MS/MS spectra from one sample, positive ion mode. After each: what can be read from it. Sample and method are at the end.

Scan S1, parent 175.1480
large (over 50%): 175.148 [C13H19+ (precursor)] | medium (15 to 50%): 105.070 [C8H9+ loss of C5H10] 119.085 [C9H11+ loss of C4H8] 133.101 [C10H13+ loss of C3H6] | small (up to 15%): 55.055 [C4H7+ loss of C9H12] 67.055 69.070 [C5H9+ loss of C8H10] 81.070 [C6H9+ loss of C7H10] 82.074 83.086 91.054 [C7H7+ loss of C6H12] 92.904 93.070 [C7H9+ loss of C6H10] 95.086 [C7H11+ loss of C6H8] 107.085 [C8H11+ loss of C5H8] 117.070 118.065 120.089 120.965 121.102 131.086 133.930 134.104 147.117 [C11H15+ loss of C2H4] 151.940 160.125
Identity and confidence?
Ion formula C13H19+; adduct and structure open. tR 313 s.
Possible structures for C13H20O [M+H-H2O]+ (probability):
  2,5,5-trimethyl-1,3,6,7-tetrahydronaphthalen-2-ol, CC1(O)CC=C2C(=CCCC2(C)C)C1: 0.12
  CC1=CC2=CC(O)CC(C)(C)C2CC1 (in silico): 0.03
  something else: 0.85

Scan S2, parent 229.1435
large (over 50%): 67.055 [C5H7+ loss of C7H14O4] 109.101 [C8H13+ loss of C4H8O4] | medium (15 to 50%): 173.117 [C9H17O3+ loss of C3H4O] 229.143 [C12H21O4+ (precursor)] | small (up to 15%): 55.055 57.034 [C3H5O+ loss of C9H16O3] 59.049 71.049 81.070 [C6H9+ loss of C6H12O4] 83.086 [C6H11+ loss of C6H10O4] 85.065 91.054 93.070 95.085 [C7H11+ loss of C5H10O4] 110.104 111.080 119.085 [C9H11+ loss of C3H10O4] 137.096 [C9H13O+ loss of C3H8O3] 155.107 [C9H15O2+ loss of C3H6O2]
What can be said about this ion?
C12H21O4+; most likely C12H20O4 as [M+H]+. No structure assigned. tR 314 s.

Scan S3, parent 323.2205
large (over 50%): 81.070 [C6H9+] 109.065 [C7H9O+] | small (up to 15%): 53.024 57.034 [C3H5O+] 67.054 [C5H7+] 71.973 79.054 [C6H7+] 93.070 [C7H9+] 97.101 [C7H13+] 105.070 [C8H9+] 107.049 [C7H7O+] 107.076 107.085 [C8H11+] 113.060 [C6H9O2+] 119.086 [C9H11+] 121.053 121.101 [C9H13+] 131.085 [C10H11+ loss of C9H20O4] 135.081 [C9H11O+ loss of C10H20O3] 149.096 [C10H13O+ loss of C9H18O3] 163.112 [C11H15O+ loss of C8H16O3] 166.933 177.128 [C12H17O+ loss of C7H14O3] 202.892 250.291 273.187 305.212 [C19H29O3+ loss of H2O] 323.224 [C19H31O4+ (precursor)]
Best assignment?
Ion formula C19H31O4+; adduct and structure open. tR 317 s.
Possible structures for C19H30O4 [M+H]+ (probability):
  CCC1=C(C=CC(O)CCCCCCCC(=O)OC)CCC1=O: 0.06
  CCC1C=CC(=O)C1C=CC(O)CCCCCCCC(=O)OC: 0.04
  something else: 0.90

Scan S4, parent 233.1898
large (over 50%): 233.190 [C16H25O+ (precursor)] | small (up to 15%): 55.055 [C4H7+ loss of C12H18O] 57.070 [C4H9+ loss of C12H16O] 63.986 67.054 [C5H7+ loss of C11H18O] 81.070 [C6H9+ loss of C10H16O] 91.054 [C7H7+ loss of C9H18O] 107.072 117.070 [C9H9+ loss of C7H16O] 119.085 [C9H11+ loss of C7H14O] 131.085 [C10H11+ loss of C6H14O] 133.101 [C10H13+ loss of C6H12O] 155.086 159.080 159.117 [C12H15+ loss of C4H10O] 173.132 [C13H17+ loss of C3H8O] 174.029 191.010 217.159 [C15H21O+ loss of CH4] 219.174 [C15H23O+ loss of CH2]
Identity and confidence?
Ion formula C16H25O+; adduct and structure open. tR 322 s.

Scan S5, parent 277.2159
large (over 50%): 277.216 [C18H29O2+ (precursor)] | medium (15 to 50%): 67.055 [C5H7+] 79.054 [C6H7+ loss of C12H22O2] 81.070 [C6H9+ loss of C12H20O2] 93.070 [C7H9+ loss of C11H20O2] 95.086 [C7H11+ loss of C11H18O2] 107.085 [C8H11+ loss of C10H18O2] 121.101 [C9H13+ loss of C9H16O2] 135.117 [C10H15+ loss of C8H14O2] 149.132 [C11H17+ loss of C7H12O2] | small (up to 15%): 55.055 [C4H7+] 69.070 [C5H9+] 71.086 [C5H11+] 83.086 [C6H11+ loss of C12H18O2] 91.054 [C7H7+ loss of C11H22O2] 99.080 [C6H11O+ loss of C12H18O] 105.070 [C8H9+ loss of C10H20O2] 109.101 [C8H13+ loss of C10H16O2] 117.070 [C9H9+ loss of C9H20O2] 119.085 [C9H11+ loss of C9H18O2] 133.101 [C10H13+ loss of C8H16O2] 147.117 [C11H15+ loss of C7H14O2] 151.111 [C10H15O+ loss of C8H14O] 161.132 [C12H17+ loss of C6H12O2] 163.111 [C11H15O+ loss of C7H14O] 163.148 [C12H19+ loss of C6H10O2] 241.196 [C18H25+ loss of 2 H2O] 259.205 [C18H27O+ loss of H2O]
What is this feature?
Ion formula C18H29O2+; adduct and structure open. tR 326 s.

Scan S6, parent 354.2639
large (over 50%): 294.242 [C18H32NO2+ loss of C2H4O2] | medium (15 to 50%): 276.230 354.266 [C20H36NO4+ (precursor)] | small (up to 15%): 50.991 60.045 [C2H6NO+] 67.055 [C5H7+] 71.086 [C5H11+] 79.054 [C6H7+] 81.070 [C6H9+] 93.070 [C7H9+] 95.086 [C7H11+] 99.080 [C6H11O+] 105.070 [C8H9+] 143.087 158.131 161.132 [C12H17+ loss of C8H19NO4] 184.788 277.083 277.215 [C18H29O2+ loss of C2H7NO2] 292.227 [C18H30NO2+ loss of C2H6O2] 330.817 331.824 336.253 [C20H34NO3+ loss of H2O]
Annotation?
Ion formula C20H36NO4+; adduct and structure open. tR 327 s.

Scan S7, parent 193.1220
large (over 50%): 81.034 [C5H5O+ loss of C7H12O] 95.049 [C6H7O+ loss of C6H10O] 111.968 133.101 [C10H13+ loss of C2H4O2] 135.044 [C8H7O2+ loss of C4H10] 193.123 [C12H17O2+ (precursor)] | medium (15 to 50%): 58.066 67.055 [C5H7+ loss of C7H10O2] 70.942 79.054 [C6H7+ loss of C6H10O2] 81.070 [C6H9+ loss of C6H8O2] 83.086 [C6H11+ loss of C6H6O2] 91.054 [C7H7+ loss of C5H10O2] 93.070 [C7H9+ loss of C5H8O2] 105.070 [C8H9+ loss of C4H8O2] 119.086 [C9H11+ loss of C3H6O2] 128.963 129.070 [C10H9+ loss of C2H8O2] 129.979 131.086 [C10H11+ loss of C2H6O2] 146.973 147.081 [C10H11O+ loss of C2H6O] 147.117 [C11H15+ loss of CH2O2] 157.102 [C12H13+ loss of 2 H2O] 169.990 | small (up to 15%): 70.958 107.049 [C7H7O+ loss of C5H10O] 175.111 [C12H15O+ loss of H2O]
Best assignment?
Ion formula C12H17O2+; adduct and structure open. tR 327 s.
Possible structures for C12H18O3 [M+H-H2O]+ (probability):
  2-furan-octanoic acid, O=C(O)CCCCCCCc1ccco1: 0.46
  Jasmonic acid, CCC=CCC1C(=O)CCC1CC(=O)O: 0.05
  something else: 0.49

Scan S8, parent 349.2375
large (over 50%): 101.060 [C5H9O2+] 129.055 [C6H9O3+] 245.190 [C17H25O+ loss of C4H8O3] | medium (15 to 50%): 81.070 [C6H9+] 85.065 [C5H9O+] 105.070 [C8H9+] 117.070 [C9H9+] 131.086 [C10H11+] 187.148 [C14H19+ loss of C7H14O4] 273.184 [C18H25O2+ loss of C3H8O2] 299.201 [C20H27O2+ loss of CH6O2] 331.229 349.236 [C21H33O4+ (precursor)] | small (up to 15%): 59.050 [C3H7O+] 67.055 [C5H7+] 79.055 [C6H7+] 91.055 [C7H7+] 93.070 [C7H9+] 95.086 [C7H11+] 119.086 [C9H11+] 125.096 [C8H13O+] 127.076 [C7H11O2+] 133.101 [C10H13+] 145.102 [C11H13+] 161.096 [C11H13O+ loss of C10H20O3] 175.148 [C13H19+ loss of C8H14O4] 281.189 [C20H25O+ loss of CH8O3] 317.211 [C20H29O3+ loss of CH4O]
What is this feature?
Ion formula C21H33O4+; adduct and structure open. tR 328 s.

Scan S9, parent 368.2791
large (over 50%): 308.258 [C19H34NO2+ loss of C2H4O2] | medium (15 to 50%): 125.096 [C8H13O+] 368.282 [C21H38NO4+ (precursor)] | small (up to 15%): 55.055 [C4H7+] 67.055 [C5H7+] 69.070 [C5H9+] 71.086 [C5H11+] 79.054 [C6H7+] 81.070 [C6H9+] 83.085 [C6H11+] 93.070 [C7H9+] 95.085 [C7H11+] 97.101 [C7H13+] 99.080 [C6H11O+] 105.070 [C8H9+] 107.085 [C8H11+] 109.101 [C8H13+] 123.080 [C8H11O+] 129.853 147.116 [C11H15+] 151.112 [C10H15O+] 220.102 222.060 275.199 276.231 [C18H30NO+ loss of C3H8O3] 277.216 [C18H29O2+ loss of C3H9NO2] 291.231 [C19H31O2+ loss of C2H7NO2] 293.211 [C18H29O3+ loss of C3H9NO]
What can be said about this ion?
Ion formula C21H38NO4+; adduct and structure open. tR 331 s.

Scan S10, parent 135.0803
large (over 50%): 107.086 [C8H11+ loss of CO] | medium (15 to 50%): 91.054 [C7H7+ loss of C2H4O] 135.080 [C9H11O+ (precursor)] | small (up to 15%): 55.018 55.935 65.039 67.055 72.937 76.933 79.054 [C6H7+ loss of C3H4O] 81.070 90.948 93.070 [C7H9+ loss of C2H2O] 94.900 95.049 105.070 [C8H9+ loss of CH2O] 107.049 108.089 109.065 117.960 119.049
Annotation?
Ion formula C9H11O+; adduct and structure open. tR 334 s.

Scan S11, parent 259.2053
large (over 50%): 259.206 [C18H27O+ (precursor)] | medium (15 to 50%): 71.086 [C5H11+ loss of C13H16O] 99.080 [C6H11O+ loss of C12H16] 105.070 [C8H9+ loss of C10H18O] 117.070 [C9H9+ loss of C9H18O] 131.086 [C10H11+ loss of C8H16O] 133.101 [C10H13+ loss of C8H14O] 143.086 [C11H11+ loss of C7H16O] 145.101 [C11H13+ loss of C7H14O] 147.117 [C11H15+ loss of C7H12O] 157.101 [C12H13+ loss of C6H14O] 161.133 [C12H17+ loss of C6H10O] 171.117 [C13H15+ loss of C5H12O] 173.132 [C13H17+ loss of C5H10O] 185.132 [C14H17+ loss of C4H10O] 199.148 [C15H19+ loss of C3H8O] 207.876 225.886 235.871 241.195 [C18H25+ loss of H2O] | small (up to 15%): 67.055 [C5H7+ loss of C13H20O] 81.070 [C6H9+ loss of C12H18O] 91.054 [C7H7+ loss of C11H20O] 95.085 [C7H11+ loss of C11H16O] 119.086 [C9H11+ loss of C9H16O] 129.070 [C10H9+ loss of C8H18O] 159.117 [C12H15+ loss of C6H12O] 189.127 [C13H17O+ loss of C5H10]
Which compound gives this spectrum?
Ion formula C18H27O+; adduct and structure open. tR 335 s.

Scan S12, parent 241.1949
large (over 50%): 173.133 [C13H17+ loss of C5H8] 241.195 [C18H25+ (precursor)] | medium (15 to 50%): 131.086 [C10H11+ loss of C8H14] 143.085 [C11H11+ loss of C7H14] 171.117 [C13H15+ loss of C5H10] 185.132 [C14H17+ loss of C4H8] 199.148 [C15H19+ loss of C3H6] | small (up to 15%): 57.070 [C4H9+ loss of C14H16] 69.070 [C5H9+ loss of C13H16] 72.937 81.070 93.070 [C7H9+ loss of C11H16] 117.070 [C9H9+ loss of C9H16] 129.070 [C10H9+ loss of C8H16] 147.117 [C11H15+ loss of C7H10] 157.102 [C12H13+ loss of C6H12] 159.118 [C12H15+ loss of C6H10] 161.132 [C12H17+ loss of C6H8] 186.136 190.875 200.151 208.884 231.900 236.878
What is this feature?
Ion formula C18H25+; adduct and structure open. tR 336 s.

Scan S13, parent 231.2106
large (over 50%): 231.211 [C17H27+ (precursor)] | medium (15 to 50%): 93.070 [C7H9+ loss of C10H18] 119.085 [C9H11+ loss of C8H16] 133.101 [C10H13+ loss of C7H14] 147.117 [C11H15+ loss of C6H12] 157.101 161.133 [C12H17+ loss of C5H10] 226.954 | small (up to 15%): 67.055 [C5H7+ loss of C12H20] 69.070 [C5H9+ loss of C12H18] 79.054 [C6H7+ loss of C11H20] 81.070 [C6H9+ loss of C11H18] 91.054 [C7H7+ loss of C10H20] 95.086 [C7H11+ loss of C10H16] 107.086 [C8H11+ loss of C9H16] 109.101 [C8H13+ loss of C9H14] 117.069 [C9H9+ loss of C8H18] 121.101 [C9H13+ loss of C8H14] 122.019 129.070 135.117 [C10H15+ loss of C7H12] 143.086 149.133 [C11H17+ loss of C6H10] 171.117 175.148 [C13H19+ loss of C4H8] 199.110 203.939 208.944
Best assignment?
Ion formula C17H27+; adduct and structure open. tR 337 s.

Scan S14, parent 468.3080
large (over 50%): 104.107 [C5H14NO+] 184.073 [C5H15NO4P+] | medium (15 to 50%): 86.097 [C5H12N+] | small (up to 15%): 60.081 [C3H10N+] 105.110 125.000 [C2H6O4P+] 185.076 285.240 450.297 [C22H45NO6P+ loss of H2O] 468.308 [C22H47NO7P+ (precursor)]
Which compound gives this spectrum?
Level 3: LPC 14:0 | C22H46NO7P | [M+H]+. tR 338 s.

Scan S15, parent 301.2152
large (over 50%): 301.215 [C20H29O2+ (precursor)] | medium (15 to 50%): 71.086 [C5H11+] 141.127 [C9H17O+ loss of C11H12O] 185.132 [C14H17+ loss of C6H12O2] 187.112 [C13H15O+ loss of C7H14O] 283.206 [C20H27O+ loss of H2O] | small (up to 15%): 57.070 [C4H9+] 81.070 [C6H9+] 99.080 [C6H11O+] 117.070 [C9H9+ loss of C11H20O2] 129.070 [C10H9+ loss of C10H20O2] 131.085 [C10H11+ loss of C10H18O2] 143.085 [C11H11+ loss of C9H18O2] 145.101 [C11H13+ loss of C9H16O2] 155.086 [C12H11+ loss of C8H18O2] 157.101 [C12H13+ loss of C8H16O2] 159.117 [C12H15+ loss of C8H14O2] 169.101 [C13H13+ loss of C7H16O2] 171.118 [C13H15+ loss of C7H14O2] 181.101 183.117 [C14H15+ loss of C6H14O2] 199.112 [C14H15O+ loss of C6H14O] 213.128 [C15H17O+ loss of C5H12O] 227.179 [C17H23+ loss of C3H6O2] 239.180 [C18H23+ loss of C2H6O2] 255.882 265.194 [C20H25+ loss of 2 H2O] 294.924
Which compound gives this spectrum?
Ion formula C20H29O2+; adduct and structure open. tR 342 s.

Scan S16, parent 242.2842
large (over 50%): 57.070 [C4H9+ loss of C12H27N] 242.284 [C16H36N+ (precursor)] | medium (15 to 50%): 71.086 [C5H11+ loss of C11H25N] 85.101 [C6H13+ loss of C10H23N] | small (up to 15%): 71.050 81.070 113.963 131.086 173.132 185.133 208.883 218.869 230.259 231.900 236.879
Best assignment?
Ion formula C16H36N+; adduct and structure open. Likely class: Organonitrogen compounds. tR 345 s.

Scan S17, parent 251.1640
large (over 50%): 251.164 [C15H23O3+ (precursor)] | small (up to 15%): 57.034 [C3H5O+ loss of C12H18O2] 67.055 [C5H7+ loss of C10H16O3] 69.070 [C5H9+ loss of C10H14O3] 79.054 [C6H7+ loss of C9H16O3] 81.070 [C6H9+ loss of C9H14O3] 93.070 [C7H9+ loss of C8H14O3] 94.874 95.085 [C7H11+ loss of C8H12O3] 105.070 [C8H9+ loss of C7H14O3] 109.065 [C7H9O+ loss of C8H14O2] 109.101 [C8H13+ loss of C7H10O3] 109.851 110.960 123.080 [C8H11O+ loss of C7H12O2] 135.116 [C10H15+ loss of C5H8O3] 163.113 173.133 [C13H17+ loss of C2H6O3] 227.953 229.074
Which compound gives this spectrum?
Ion formula C15H23O3+; adduct and structure open. tR 345 s.

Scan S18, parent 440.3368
large (over 50%): 85.029 [C4H5O2+] 440.337 [C25H46NO5+ (precursor)] | medium (15 to 50%): 60.081 [C3H10N+] | small (up to 15%): 57.034 67.055 [C5H7+] 69.070 81.070 [C6H9+] 83.085 86.032 93.070 95.086 [C7H11+] 97.101 103.039 107.086 109.101 121.101 123.117 135.117 144.102 [C7H14NO2+] 145.050 [C6H9O4+]
Annotation?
acylcarnitine; CAR 18:2;O; C25H45NO5; [M+H]+. tR 347 s.

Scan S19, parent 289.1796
large (over 50%): 289.180 [C18H25O3+ (precursor)] | medium (15 to 50%): 79.055 [C6H7+] 93.070 [C7H9+ loss of C11H16O3] | small (up to 15%): 55.055 [C4H7+] 67.055 [C5H7+] 81.070 [C6H9+] 95.086 [C7H11+ loss of C11H14O3] 105.070 [C8H9+ loss of C10H16O3] 107.049 [C7H7O+ loss of C11H18O2] 107.086 [C8H11+ loss of C10H14O3] 109.065 [C7H9O+ loss of C11H16O2] 115.135 117.070 [C9H9+ loss of C9H16O3] 119.085 [C9H11+ loss of C9H14O3] 131.086 [C10H11+ loss of C8H14O3] 133.101 [C10H13+ loss of C8H12O3] 147.080 [C10H11O+ loss of C8H14O2] 159.081 [C11H11O+ loss of C7H14O2] 161.097 [C11H13O+ loss of C7H12O2] 163.075 [C10H11O2+ loss of C8H14O] 179.107 [C11H15O2+ loss of C7H10O] 233.153 [C15H21O2+ loss of C3H4O] 237.909 243.174 [C17H23O+ loss of CH2O2] 271.167
Which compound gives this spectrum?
Ion formula C18H25O3+; adduct and structure open. tR 347 s.

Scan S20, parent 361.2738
large (over 50%): 67.055 [C5H7+] 79.054 [C6H7+] 81.070 [C6H9+] 91.054 [C7H7+] 93.070 [C7H9+] 95.086 [C7H11+] 105.070 [C8H9+] 119.085 [C9H11+] | medium (15 to 50%): 55.055 [C4H7+] 57.034 [C3H5O+] 69.070 [C5H9+] 97.065 [C6H9O+] 107.085 [C8H11+] 109.101 [C8H13+] 117.070 [C9H9+] 121.101 [C9H13+] 129.055 [C6H9O3+] 131.085 [C10H11+] 133.101 [C10H13+] 145.101 [C11H13+] 203.179 [C15H23+ loss of C8H14O3] 361.273 [C23H37O3+ (precursor)] | small (up to 15%): 129.070 [C10H9+] 135.117 [C10H15+] 143.085 [C11H11+] 147.117 [C11H15+] 157.101 [C12H13+] 171.117 [C13H15+ loss of C10H22O3]
What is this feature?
Ion formula C23H37O3+; adduct and structure open. tR 355 s.

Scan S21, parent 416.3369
large (over 50%): 85.029 [C4H5O2+] 416.337 [C23H46NO5+ (precursor)] | small (up to 15%): 57.034 57.070 60.081 [C3H10N+] 69.070 83.086 86.032 97.101 103.039 144.102 145.049 [C6H9O4+] 219.211 237.222 339.253
What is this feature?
Fragments are those of a acylcarnitine. Mass fits CAR 16:0;O, C23H45NO5, as [M+H]+. tR 355 s.

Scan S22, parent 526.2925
large (over 50%): 385.274 [C25H37O3+ loss of C2H8NO4P] | medium (15 to 50%): 67.055 [C5H7+] 79.054 [C6H7+] 81.070 [C6H9+] 91.054 [C7H7+] 93.070 [C7H9+] 95.085 [C7H11+] 105.070 [C8H9+] 119.085 [C9H11+] | small (up to 15%): 55.055 [C4H7+] 57.034 [C3H5O+] 69.070 [C5H9+] 86.096 107.085 [C8H11+] 109.101 [C8H13+] 117.070 [C9H9+] 121.101 [C9H13+] 129.070 [C10H9+] 131.085 [C10H11+] 133.101 [C10H13+] 135.117 141.070 143.086 [C11H11+] 145.101 [C11H13+] 147.117 [C11H15+] 157.101 159.117 [C12H15+] 386.278
What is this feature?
Level 3: LPE 22:6 | C27H44NO7P | [M+H]+. tR 356 s.

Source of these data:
Organism: Mus musculus
MS platform: Q Exactive
Preparation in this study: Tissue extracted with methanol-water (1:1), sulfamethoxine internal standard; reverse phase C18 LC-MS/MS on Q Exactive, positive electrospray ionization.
Material: kidney
Method: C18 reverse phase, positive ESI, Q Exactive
Sex: female
Extract: methanol-water (1:1)
Data set: ABX 3D Mouse Plates 17-21
Tags: Antibiotics, mouse models
